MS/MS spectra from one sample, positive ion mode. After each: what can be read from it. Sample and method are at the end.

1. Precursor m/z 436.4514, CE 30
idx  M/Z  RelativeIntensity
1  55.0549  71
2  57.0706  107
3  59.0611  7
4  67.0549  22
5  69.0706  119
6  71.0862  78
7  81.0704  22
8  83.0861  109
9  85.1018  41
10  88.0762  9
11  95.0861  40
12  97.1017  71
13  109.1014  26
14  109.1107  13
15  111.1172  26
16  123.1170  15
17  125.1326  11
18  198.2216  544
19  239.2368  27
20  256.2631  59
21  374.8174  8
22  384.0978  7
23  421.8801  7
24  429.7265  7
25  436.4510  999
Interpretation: The ion is C29H58NO+. Confidence 0.98.
Peak assignments: 436.4510 C29H58NO+ (precursor) | 198.2216 C13H28N+ | 111.1172 C8H15+ | 109.1014 C8H13+ | 97.1017 C7H13+ | 95.0861 C7H11+ | 85.1018 C6H13+ | 83.0861 C6H11+ | 71.0862 C5H11+ | 69.0706 C5H9+ | 57.0706 C4H9+ | 55.0549 C4H7+

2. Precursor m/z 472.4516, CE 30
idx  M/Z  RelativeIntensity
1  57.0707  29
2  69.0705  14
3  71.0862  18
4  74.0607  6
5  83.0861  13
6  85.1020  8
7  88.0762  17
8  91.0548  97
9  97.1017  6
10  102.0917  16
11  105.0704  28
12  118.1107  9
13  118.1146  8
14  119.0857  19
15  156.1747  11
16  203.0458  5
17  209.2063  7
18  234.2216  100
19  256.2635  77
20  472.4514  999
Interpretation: The ion is C32H58NO+. Confidence 0.95.
Peak assignments: 472.4514 C32H58NO+ (precursor) | 256.2635 C16H34NO+ | 234.2216 C16H28N+ | 156.1747 C10H22N+ | 119.0857 C9H11+ | 105.0704 C8H9+ | 102.0917 C5H12NO+ | 97.1017 C7H13+ | 91.0548 C7H7+ | 88.0762 C4H10NO+ | 85.1020 C6H13+ | 83.0861 C6H11+ | 74.0607 C3H8NO+ | 71.0862 C5H11+ | 69.0705 C5H9+ | 57.0707 C4H9+

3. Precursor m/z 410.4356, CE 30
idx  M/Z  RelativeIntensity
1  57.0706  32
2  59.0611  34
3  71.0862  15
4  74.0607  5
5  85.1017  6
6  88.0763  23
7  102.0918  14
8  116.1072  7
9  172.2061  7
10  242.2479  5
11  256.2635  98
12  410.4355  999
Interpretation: C27H56NO+; most likely C27H55NO as [M+H]+. No structure assigned. Likely class: Fatty Acyls. Confidence 0.99.
Peak assignments: 410.4355 C27H56NO+ (precursor) | 256.2635 C16H34NO+ | 242.2479 C15H32NO+ | 172.2061 C11H26N+ | 116.1072 C6H14NO+ | 102.0918 C5H12NO+ | 88.0763 C4H10NO+ | 85.1017 C6H13+ | 74.0607 C3H8NO+ | 71.0862 C5H11+ | 57.0706 C4H9+
Chance of each structure for C27H55NO [M+H]+: 18% CCCCCCCCCCCCCCCC(=O)NCCCCCCCCCCC (in silico) | 82% other

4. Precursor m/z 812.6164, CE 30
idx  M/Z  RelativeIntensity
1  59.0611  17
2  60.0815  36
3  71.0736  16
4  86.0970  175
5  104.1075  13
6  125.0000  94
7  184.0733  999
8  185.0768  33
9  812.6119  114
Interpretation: phosphatidylcholine; PC 38:3; C46H86NO8P; [M+H]+.
Peak assignments: 812.6119 C46H87NO8P+ (precursor) | 184.0733 C5H15NO4P+ | 125.0000 C2H6O4P+ | 86.0970 C5H12N+

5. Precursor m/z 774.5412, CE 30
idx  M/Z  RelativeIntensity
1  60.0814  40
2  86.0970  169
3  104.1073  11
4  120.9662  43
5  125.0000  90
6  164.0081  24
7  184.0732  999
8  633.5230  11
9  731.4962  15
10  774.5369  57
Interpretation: The ion is best explained as C45H77NO7P+.
Peak assignments: 774.5369 C45H77NO7P+ (precursor) | 184.0732 C5H15NO4P+ | 125.0000 C2H6O4P+ | 86.0970 C5H12N+

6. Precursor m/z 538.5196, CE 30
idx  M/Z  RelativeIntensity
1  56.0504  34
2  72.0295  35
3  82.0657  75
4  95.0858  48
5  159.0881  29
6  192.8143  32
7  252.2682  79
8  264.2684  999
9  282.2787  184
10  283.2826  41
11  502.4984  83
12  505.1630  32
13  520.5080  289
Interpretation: Head-group and chain ions give ceramide: Cer 18:1;O2/16:0, C34H67NO3, [M+H]+.
Peak assignments: 95.0858 C7H11+ | 82.0657 C5H8N+

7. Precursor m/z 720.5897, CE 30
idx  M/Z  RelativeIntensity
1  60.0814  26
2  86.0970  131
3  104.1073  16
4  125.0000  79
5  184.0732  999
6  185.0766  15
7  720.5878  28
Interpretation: ether phosphatidylcholine; PC O-32:0; C40H82NO7P; [M+H]+. Sum composition; the individual chains are not resolved.
Peak assignments: 720.5878 C40H83NO7P+ (precursor) | 184.0732 C5H15NO4P+ | 125.0000 C2H6O4P+ | 86.0970 C5H12N+

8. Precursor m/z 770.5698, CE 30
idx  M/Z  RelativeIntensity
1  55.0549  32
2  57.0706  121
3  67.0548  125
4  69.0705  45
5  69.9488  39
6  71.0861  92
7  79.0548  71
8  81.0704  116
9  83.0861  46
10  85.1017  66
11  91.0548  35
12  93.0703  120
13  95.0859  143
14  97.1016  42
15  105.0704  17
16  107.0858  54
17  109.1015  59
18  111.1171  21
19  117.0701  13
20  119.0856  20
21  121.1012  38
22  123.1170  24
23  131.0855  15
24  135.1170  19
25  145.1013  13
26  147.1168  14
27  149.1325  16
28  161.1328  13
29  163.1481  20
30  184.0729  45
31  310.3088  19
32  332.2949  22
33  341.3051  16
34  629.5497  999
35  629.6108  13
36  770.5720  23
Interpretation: Lipid: PE 38:3 (C43H80NO8P, [M+H]+).
Peak assignments: 770.5720 C43H81NO8P+ (precursor) | 109.1015 C8H13+ | 107.0858 C8H11+ | 97.1016 C7H13+ | 95.0859 C7H11+ | 93.0703 C7H9+ | 85.1017 C6H13+ | 83.0861 C6H11+ | 81.0704 C6H9+ | 79.0548 C6H7+ | 71.0861 C5H11+ | 69.0705 C5H9+ | 67.0548 C5H7+ | 57.0706 C4H9+

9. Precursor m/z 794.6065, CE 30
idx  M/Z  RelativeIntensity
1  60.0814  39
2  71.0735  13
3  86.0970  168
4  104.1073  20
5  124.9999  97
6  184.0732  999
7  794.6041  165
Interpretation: [M+H]+ of PC O-38:5, C46H84NO7P (rule-based lipid annotation).
Peak assignments: 794.6041 C46H85NO7P+ (precursor) | 184.0732 C5H15NO4P+ | 124.9999 C2H6O4P+ | 86.0970 C5H12N+

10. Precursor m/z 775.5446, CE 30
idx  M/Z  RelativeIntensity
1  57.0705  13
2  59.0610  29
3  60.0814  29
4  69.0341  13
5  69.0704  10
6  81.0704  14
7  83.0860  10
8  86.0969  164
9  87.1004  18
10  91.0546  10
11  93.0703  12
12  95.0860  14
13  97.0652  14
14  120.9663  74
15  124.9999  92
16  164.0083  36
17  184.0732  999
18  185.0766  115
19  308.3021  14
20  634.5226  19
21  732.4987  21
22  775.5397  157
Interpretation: Unassigned.

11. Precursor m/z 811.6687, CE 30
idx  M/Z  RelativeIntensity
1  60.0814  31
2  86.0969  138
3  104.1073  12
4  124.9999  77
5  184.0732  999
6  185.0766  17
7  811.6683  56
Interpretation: Lipid: SM 42:3;O2 (C47H91N2O6P, [M+H]+).
Peak assignments: 811.6683 C47H92N2O6P+ (precursor) | 184.0732 C5H15NO4P+ | 124.9999 C2H6O4P+ | 86.0969 C5H12N+

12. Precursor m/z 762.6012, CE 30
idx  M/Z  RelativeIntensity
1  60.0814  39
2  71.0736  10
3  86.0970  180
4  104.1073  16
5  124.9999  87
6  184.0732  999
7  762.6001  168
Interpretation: PC 34:0, C42H84NO8P, [M+H]+; phosphatidylcholine by its class-specific fragments.
Peak assignments: 762.6001 C42H85NO8P+ (precursor) | 184.0732 C5H15NO4P+ | 124.9999 C2H6O4P+ | 86.0970 C5H12N+
